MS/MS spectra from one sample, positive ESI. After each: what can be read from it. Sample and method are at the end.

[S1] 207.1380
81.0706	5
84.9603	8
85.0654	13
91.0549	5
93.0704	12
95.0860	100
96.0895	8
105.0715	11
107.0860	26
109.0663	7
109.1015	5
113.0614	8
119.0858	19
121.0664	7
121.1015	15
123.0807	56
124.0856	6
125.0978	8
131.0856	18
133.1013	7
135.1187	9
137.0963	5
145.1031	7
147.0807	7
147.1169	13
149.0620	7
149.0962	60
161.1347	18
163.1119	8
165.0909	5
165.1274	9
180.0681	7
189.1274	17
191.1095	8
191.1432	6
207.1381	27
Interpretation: Ion formula C13H19O2+; adduct and structure open. Estimated probability 1.00. RT 2.2 min.
Peak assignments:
- 207.1381 = C13H19O2+ (precursor)
- 189.1274 = C13H17O+ (loss of H2O)
- 165.1274 = C11H17O+ (loss of C2H2O)
- 165.0909 = C10H13O2+ (loss of C3H6)
- 163.1119 = C11H15O+ (loss of C2H4O)
- 149.0962 = C10H13O+ (loss of C3H6O)
- 147.1169 = C11H15+ (loss of C2H4O2)
- 147.0807 = C10H11O+ (loss of C3H8O)
- 137.0963 = C9H13O+ (loss of C4H6O)
- 133.1013 = C10H13+ (loss of C3H6O2)
- 131.0856 = C10H11+ (loss of C3H8O2)
- 123.0807 = C8H11O+ (loss of C5H8O)
- 121.1015 = C9H13+ (loss of C4H6O2)
- 119.0858 = C9H11+ (loss of C4H8O2)
- 109.1015 = C8H13+ (loss of C5H6O2)
- 107.0860 = C8H11+
- 95.0860 = C7H11+
- 93.0704 = C7H9+
- 91.0549 = C7H7+
- 85.0654 = C5H9O+
- 81.0706 = C6H9+

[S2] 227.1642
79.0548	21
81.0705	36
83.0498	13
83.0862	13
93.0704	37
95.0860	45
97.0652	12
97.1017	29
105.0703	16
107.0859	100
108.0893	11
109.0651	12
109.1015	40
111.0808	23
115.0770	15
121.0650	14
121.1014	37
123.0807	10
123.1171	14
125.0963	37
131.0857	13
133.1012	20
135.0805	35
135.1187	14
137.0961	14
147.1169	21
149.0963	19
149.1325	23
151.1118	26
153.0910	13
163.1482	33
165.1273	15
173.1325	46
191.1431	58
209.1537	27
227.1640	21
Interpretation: Ion formula C13H23O3+; adduct and structure open. Estimated probability 1.00. RT 2.6 min.
Peak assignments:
- 227.1640 = C13H23O3+ (precursor)
- 209.1537 = C13H21O2+ (loss of H2O)
- 191.1431 = C13H19O+ (loss of 2 H2O)
- 173.1325 = C13H17+ (loss of 3 H2O)
- 165.1273 = C11H17O+ (loss of C2H6O2)
- 163.1482 = C12H19+ (loss of CH2O2 + H2O)
- 153.0910 = C9H13O2+ (loss of C4H10O)
- 151.1118 = C10H15O+ (loss of C3H8O2)
- 149.1325 = C11H17+ (loss of C2H6O3)
- 149.0963 = C10H13O+ (loss of C3H10O2)
- 147.1169 = C11H15+ (loss of C2H8O3)
- 137.0961 = C9H13O+ (loss of C4H10O2)
- 133.1012 = C10H13+ (loss of C3H10O3)
- 131.0857 = C10H11+ (loss of C3H12O3)
- 125.0963 = C8H13O+
- 123.1171 = C9H15+
- 123.0807 = C8H11O+
- 121.1014 = C9H13+
- 121.0650 = C8H9O+
- 111.0808 = C7H11O+
- 109.1015 = C8H13+
- 109.0651 = C7H9O+
- 107.0859 = C8H11+
- 105.0703 = C8H9+
- 97.1017 = C7H13+
- 97.0652 = C6H9O+
- 95.0860 = C7H11+
- 93.0704 = C7H9+
- 83.0862 = C6H11+
- 83.0498 = C5H7O+
- 81.0705 = C6H9+
- 79.0548 = C6H7+

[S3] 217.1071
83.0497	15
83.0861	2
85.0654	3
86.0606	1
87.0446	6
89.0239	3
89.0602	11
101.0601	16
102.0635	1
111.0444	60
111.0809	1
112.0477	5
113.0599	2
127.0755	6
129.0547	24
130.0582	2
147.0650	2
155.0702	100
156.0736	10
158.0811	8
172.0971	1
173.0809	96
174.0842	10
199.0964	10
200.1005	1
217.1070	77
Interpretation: Ion formula C10H17O5+; adduct and structure open. Estimated probability 0.99. RT 2.3 min.
Peak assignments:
- 217.1070 = C10H17O5+ (precursor)
- 199.0964 = C10H15O4+ (loss of H2O)
- 173.0809 = C8H13O4+ (loss of C2H4O)
- 155.0702 = C8H11O3+ (loss of C2H6O2)
- 129.0547 = C6H9O3+ (loss of C4H8O2)
- 127.0755 = C7H11O2+ (loss of C3H6O3)
- 111.0444 = C6H7O2+
- 101.0601 = C5H9O2+
- 89.0602 = C4H9O2+
- 87.0446 = C4H7O2+
- 83.0497 = C5H7O+

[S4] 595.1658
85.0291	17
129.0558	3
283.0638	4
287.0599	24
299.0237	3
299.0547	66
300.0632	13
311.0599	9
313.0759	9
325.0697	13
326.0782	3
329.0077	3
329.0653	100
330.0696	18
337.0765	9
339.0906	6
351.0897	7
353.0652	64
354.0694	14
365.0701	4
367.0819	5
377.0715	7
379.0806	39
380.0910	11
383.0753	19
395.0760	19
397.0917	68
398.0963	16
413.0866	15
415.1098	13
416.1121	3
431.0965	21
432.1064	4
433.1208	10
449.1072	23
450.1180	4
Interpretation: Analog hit: Neoeriocitrin | CC1OC(OC2C(Oc3cc(O)c4c(c3)OC(c3ccc(O)c(O)c3)CC4=O)OC(CO)C(O)C2O)C(O)C(O)C1O | [M+H-H2O]+ | delta +15.9949 | +O. 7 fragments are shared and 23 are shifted. That gives C27H31O15+. Suggests an extra oxygen (hydroxylated or oxidized form). The scaffold is a hypothesis. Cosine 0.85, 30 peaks. RT 2.4 min.
Peak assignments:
- 449.1072 = C21H21O11+
- 431.0965 = C21H19O10+
- 415.1098 = C14H23O14+
- 413.0866 = C21H17O9+
- 397.0917 = C21H17O8+
- 380.0910 = C21H16O7+•
- 377.0715 = C14H17O12+
- 367.0819 = C20H15O7+
- 353.0652 = C19H13O7+
- 337.0765 = C12H17O11+
- 329.0653 = C17H13O7+
- 300.0632 = C16H12O6+•
- 299.0547 = C16H11O6+
- 129.0558 = C6H9O3+
- 85.0291 = C4H5O2+

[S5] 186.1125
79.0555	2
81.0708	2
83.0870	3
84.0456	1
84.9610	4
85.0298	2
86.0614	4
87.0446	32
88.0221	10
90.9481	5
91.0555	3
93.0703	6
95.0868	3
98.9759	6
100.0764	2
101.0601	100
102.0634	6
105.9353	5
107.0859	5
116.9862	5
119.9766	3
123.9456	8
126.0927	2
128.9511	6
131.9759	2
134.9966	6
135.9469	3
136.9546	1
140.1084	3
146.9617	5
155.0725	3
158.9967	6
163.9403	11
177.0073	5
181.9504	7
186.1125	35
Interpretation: Ion formula C9H16NO3+; adduct and structure open. Estimated probability 0.93. RT 2.2 min.
Peak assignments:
- 186.1125 = C9H16NO3+ (precursor)
- 107.0859 = C8H11+ (loss of CH5NO3)
- 101.0601 = C5H9O2+ (loss of C4H7NO)
- 93.0703 = C7H9+ (loss of C2H7NO3)
- 87.0446 = C4H7O2+ (loss of C5H9NO)

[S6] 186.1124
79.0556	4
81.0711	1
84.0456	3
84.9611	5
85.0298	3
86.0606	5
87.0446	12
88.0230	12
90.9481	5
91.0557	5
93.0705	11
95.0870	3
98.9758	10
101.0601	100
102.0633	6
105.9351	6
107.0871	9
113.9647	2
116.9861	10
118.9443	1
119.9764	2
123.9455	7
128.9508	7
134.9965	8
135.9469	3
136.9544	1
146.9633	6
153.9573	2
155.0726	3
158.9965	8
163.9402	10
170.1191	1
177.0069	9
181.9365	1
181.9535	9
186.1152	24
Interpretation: Ion formula C9H16NO3+; adduct and structure open. Estimated probability 0.93. RT 2.4 min.
Peak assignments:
- 186.1152 = C9H16NO3+ (precursor)
- 101.0601 = C5H9O2+ (loss of C4H7NO)
- 93.0705 = C7H9+ (loss of C2H7NO3)
- 87.0446 = C4H7O2+ (loss of C5H9NO)
- 86.0606 = C4H8NO+

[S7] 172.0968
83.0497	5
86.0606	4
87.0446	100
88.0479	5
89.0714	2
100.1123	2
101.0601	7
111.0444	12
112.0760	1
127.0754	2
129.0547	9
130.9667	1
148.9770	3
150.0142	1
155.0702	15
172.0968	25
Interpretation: Ion formula C8H14NO3+; adduct and structure open. Estimated probability 0.99. RT 2.3 min.
Peak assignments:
- 172.0968 = C8H14NO3+ (precursor)
- 155.0702 = C8H11O3+ (loss of NH3)
- 129.0547 = C6H9O3+ (loss of C2H5N)
- 111.0444 = C6H7O2+ (loss of C2H7NO)
- 101.0601 = C5H9O2+ (loss of C3H5NO)
- 87.0446 = C4H7O2+ (loss of C4H7NO)
- 83.0497 = C5H7O+ (loss of C3H7NO2)

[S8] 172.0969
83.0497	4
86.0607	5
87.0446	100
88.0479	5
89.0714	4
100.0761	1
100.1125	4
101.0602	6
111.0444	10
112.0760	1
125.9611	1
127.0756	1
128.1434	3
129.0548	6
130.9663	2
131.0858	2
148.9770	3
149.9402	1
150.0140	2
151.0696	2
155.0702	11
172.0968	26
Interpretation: Ion formula C8H14NO3+; adduct and structure open. Estimated probability 0.99. RT 2.4 min.
Peak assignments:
- 172.0968 = C8H14NO3+ (precursor)
- 155.0702 = C8H11O3+ (loss of NH3)
- 129.0548 = C6H9O3+ (loss of C2H5N)
- 111.0444 = C6H7O2+ (loss of C2H7NO)
- 101.0602 = C5H9O2+ (loss of C3H5NO)
- 100.1125 = C6H14N+ (loss of C2O3)
- 87.0446 = C4H7O2+ (loss of C4H7NO)
- 86.0607 = C4H8NO+ (loss of C4H6O2)
- 83.0497 = C5H7O+ (loss of C3H7NO2)

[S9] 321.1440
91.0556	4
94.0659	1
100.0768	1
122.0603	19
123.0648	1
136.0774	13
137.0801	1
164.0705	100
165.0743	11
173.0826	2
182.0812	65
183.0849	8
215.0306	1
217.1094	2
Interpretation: Ion formula C16H21N2O5+; adduct and structure open. Estimated probability 0.98. RT 2.3 min.
Peak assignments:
- 182.0812 = C9H12NO3+
- 164.0705 = C9H10NO2+
- 122.0603 = C7H8NO+

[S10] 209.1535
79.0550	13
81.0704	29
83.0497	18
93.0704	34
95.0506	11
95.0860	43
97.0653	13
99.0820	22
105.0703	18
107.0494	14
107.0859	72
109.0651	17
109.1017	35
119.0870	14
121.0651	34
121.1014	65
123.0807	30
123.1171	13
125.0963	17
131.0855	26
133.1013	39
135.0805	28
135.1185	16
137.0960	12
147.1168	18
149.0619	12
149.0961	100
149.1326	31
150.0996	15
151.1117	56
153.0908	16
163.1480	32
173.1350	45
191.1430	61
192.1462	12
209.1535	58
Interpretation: Ion formula C13H21O2+; adduct and structure open. Estimated probability 1.00. RT 2.5 min.
Peak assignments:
- 209.1535 = C13H21O2+ (precursor)
- 191.1430 = C13H19O+ (loss of H2O)
- 163.1480 = C12H19+ (loss of CH2O2)
- 153.0908 = C9H13O2+ (loss of C4H8)
- 151.1117 = C10H15O+ (loss of C3H6O)
- 149.1326 = C11H17+ (loss of C2H4O2)
- 149.0961 = C10H13O+ (loss of C3H8O)
- 147.1168 = C11H15+ (loss of C2H6O2)
- 137.0960 = C9H13O+ (loss of C4H8O)
- 135.0805 = C9H11O+ (loss of C4H10O)
- 133.1013 = C10H13+ (loss of C3H8O2)
- 131.0855 = C10H11+ (loss of C3H10O2)
- 125.0963 = C8H13O+ (loss of C5H8O)
- 123.1171 = C9H15+ (loss of C4H6O2)
- 123.0807 = C8H11O+ (loss of C5H10O)
- 121.1014 = C9H13+ (loss of C4H8O2)
- 121.0651 = C8H9O+ (loss of C5H12O)
- 109.1017 = C8H13+
- 109.0651 = C7H9O+
- 107.0859 = C8H11+
- 107.0494 = C7H7O+
- 105.0703 = C8H9+
- 97.0653 = C6H9O+
- 95.0860 = C7H11+
- 93.0704 = C7H9+
- 83.0497 = C5H7O+
- 81.0704 = C6H9+
- 79.0550 = C6H7+

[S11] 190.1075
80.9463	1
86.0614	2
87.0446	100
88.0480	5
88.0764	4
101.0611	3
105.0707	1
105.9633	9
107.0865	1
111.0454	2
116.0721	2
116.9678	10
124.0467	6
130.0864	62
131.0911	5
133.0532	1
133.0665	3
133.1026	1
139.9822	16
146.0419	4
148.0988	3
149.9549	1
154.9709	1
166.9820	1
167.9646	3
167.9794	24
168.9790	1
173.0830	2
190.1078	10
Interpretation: Ion formula C8H16NO4+; adduct and structure open. Class: Carboxylic acids and derivatives. Estimated probability 1.00. RT 2.3 min.
Peak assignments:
- 190.1078 = C8H16NO4+ (precursor)
- 130.0864 = C6H12NO2+ (loss of C2H4O2)
- 88.0764 = C4H10NO+
- 87.0446 = C4H7O2+

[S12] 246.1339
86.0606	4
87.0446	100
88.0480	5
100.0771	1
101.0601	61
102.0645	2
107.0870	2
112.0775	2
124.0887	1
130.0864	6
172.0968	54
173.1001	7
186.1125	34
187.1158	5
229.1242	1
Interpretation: Ion C11H20NO5+, likely [M+H]+ of C11H19NO5; structure open. Class: Carboxylic acids and derivatives. Estimated probability 0.91. RT 2.5 min.
Candidates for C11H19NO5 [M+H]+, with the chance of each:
- CCC(=O)OCCN(CCOC(C)=O)C(C)=O (in silico), p=14%
- CCC(=O)N(CCOC(C)=O)CCOC(C)=O (in silico), p=5%
- other, p=81%
Peak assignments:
- 186.1125 = C9H16NO3+ (loss of C2H4O2)
- 172.0968 = C8H14NO3+ (loss of C3H6O2)
- 130.0864 = C6H12NO2+
- 101.0601 = C5H9O2+
- 87.0446 = C4H7O2+

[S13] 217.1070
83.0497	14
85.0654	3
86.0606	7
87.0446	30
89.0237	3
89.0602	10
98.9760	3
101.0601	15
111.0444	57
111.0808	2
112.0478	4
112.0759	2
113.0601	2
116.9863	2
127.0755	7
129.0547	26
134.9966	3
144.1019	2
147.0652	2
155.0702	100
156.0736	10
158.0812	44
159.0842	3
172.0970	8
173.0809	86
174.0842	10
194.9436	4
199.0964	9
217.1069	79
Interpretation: Ion formula C10H17O5+; adduct and structure open. Estimated probability 0.99. RT 2.5 min.
Peak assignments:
- 217.1069 = C10H17O5+ (precursor)
- 199.0964 = C10H15O4+ (loss of H2O)
- 173.0809 = C8H13O4+ (loss of C2H4O)
- 155.0702 = C8H11O3+ (loss of C2H6O2)
- 129.0547 = C6H9O3+ (loss of C4H8O2)
- 127.0755 = C7H11O2+ (loss of C3H6O3)
- 111.0444 = C6H7O2+
- 101.0601 = C5H9O2+
- 89.0602 = C4H9O2+
- 87.0446 = C4H7O2+
- 83.0497 = C5H7O+

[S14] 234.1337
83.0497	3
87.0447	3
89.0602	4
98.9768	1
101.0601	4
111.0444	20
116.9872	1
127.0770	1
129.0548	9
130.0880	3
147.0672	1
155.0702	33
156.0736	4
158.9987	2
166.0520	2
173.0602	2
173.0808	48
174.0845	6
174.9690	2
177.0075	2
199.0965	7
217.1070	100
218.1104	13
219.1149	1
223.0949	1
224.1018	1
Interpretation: Ion formula C10H20NO5+; adduct and structure open. Estimated probability 1.00. RT 2.3 min.
Peak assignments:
- 217.1070 = C10H17O5+ (loss of NH3)
- 199.0965 = C10H15O4+ (loss of H2O + NH3)
- 173.0808 = C8H13O4+ (loss of C2H7NO)
- 155.0702 = C8H11O3+ (loss of C2H9NO2)
- 129.0548 = C6H9O3+
- 111.0444 = C6H7O2+

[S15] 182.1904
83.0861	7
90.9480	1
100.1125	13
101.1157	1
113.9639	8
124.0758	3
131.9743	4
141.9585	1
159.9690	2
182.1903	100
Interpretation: Ion formula C12H24N+; adduct and structure open. Class: Organonitrogen compounds. Estimated probability 1.00. RT 2.5 min.
Peak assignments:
- 182.1903 = C12H24N+ (precursor)
- 100.1125 = C6H14N+ (loss of C6H10)
- 83.0861 = C6H11+ (loss of C6H13N)

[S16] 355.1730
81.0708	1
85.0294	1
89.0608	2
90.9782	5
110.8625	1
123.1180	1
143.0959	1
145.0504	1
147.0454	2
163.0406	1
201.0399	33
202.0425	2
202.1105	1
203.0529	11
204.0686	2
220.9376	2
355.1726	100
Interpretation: Ion C16H28NaO7+, likely [M+Na]+ of C16H28O7; structure open. Estimated probability 0.91. RT 2.2 min.
Peak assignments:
- 355.1726 = C16H28NaO7+ (precursor)
- 203.0529 = C6H12NaO6+
- 201.0399 = C8H9O6+
- 147.0454 = C9H7O2+
- 89.0608 = C4H9O2+

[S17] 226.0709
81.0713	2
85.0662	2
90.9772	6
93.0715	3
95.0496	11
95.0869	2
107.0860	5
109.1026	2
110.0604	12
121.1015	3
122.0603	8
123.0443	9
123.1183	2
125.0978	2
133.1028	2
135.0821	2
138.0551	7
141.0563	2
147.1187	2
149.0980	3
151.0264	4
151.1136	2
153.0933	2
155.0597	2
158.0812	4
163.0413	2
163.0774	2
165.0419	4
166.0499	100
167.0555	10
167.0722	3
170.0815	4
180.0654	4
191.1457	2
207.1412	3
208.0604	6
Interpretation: Ion C10H12NO5+, likely [M+H]+ of C10H11NO5; structure open. Estimated probability 0.97. RT 2.4 min.
Peak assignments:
- 208.0604 = C10H10NO4+ (loss of H2O)
- 166.0499 = C8H8NO3+ (loss of C2H4O2)
- 138.0551 = C7H8NO2+ (loss of C3H4O3)
- 123.0443 = C7H7O2+
- 122.0603 = C7H8NO+
- 110.0604 = C6H8NO+
- 107.0860 = C8H11+
- 95.0496 = C6H7O+

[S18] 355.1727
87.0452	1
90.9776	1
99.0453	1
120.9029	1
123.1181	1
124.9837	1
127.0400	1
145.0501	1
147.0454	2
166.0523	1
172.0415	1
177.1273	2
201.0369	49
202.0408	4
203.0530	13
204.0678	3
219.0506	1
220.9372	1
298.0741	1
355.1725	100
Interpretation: Ion C16H28NaO7+, likely [M+Na]+ of C16H28O7; structure open. Estimated probability 0.95. RT 2.3 min.
Peak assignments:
- 355.1725 = C16H28NaO7+ (precursor)
- 203.0530 = C6H12NaO6+
- 201.0369 = C6H10NaO6+
- 177.1273 = C12H17O+

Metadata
Organism or sample type: Zea mays
Acquired on: Q-Exactive
Method: Q-Exactive LC-MS/MS
Health: healthy
Study: 3D-Maize I
MassIVE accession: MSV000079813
